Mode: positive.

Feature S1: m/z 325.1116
{69.034, 22} [C4H5O+]
{85.029, 100} [C4H5O2+]
{97.029, 24} [C5H5O2+]
{127.039, 42} [C6H7O3+]
{145.049, 14} [C6H9O4+]
{149.023, 74} [C8H5O3+]
{158.974, 20}
{177.054, 14} [C10H9O3+]
{279.159, 23}
{325.111, 19} [C12H21O10+ (precursor)]
Result: The ion is C12H21O10+. (p = 0.97). tR 106 s.

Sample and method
Organisms in the study include: Bacteria, Fungi
Acquired on: Q Exactive Plus
Preparation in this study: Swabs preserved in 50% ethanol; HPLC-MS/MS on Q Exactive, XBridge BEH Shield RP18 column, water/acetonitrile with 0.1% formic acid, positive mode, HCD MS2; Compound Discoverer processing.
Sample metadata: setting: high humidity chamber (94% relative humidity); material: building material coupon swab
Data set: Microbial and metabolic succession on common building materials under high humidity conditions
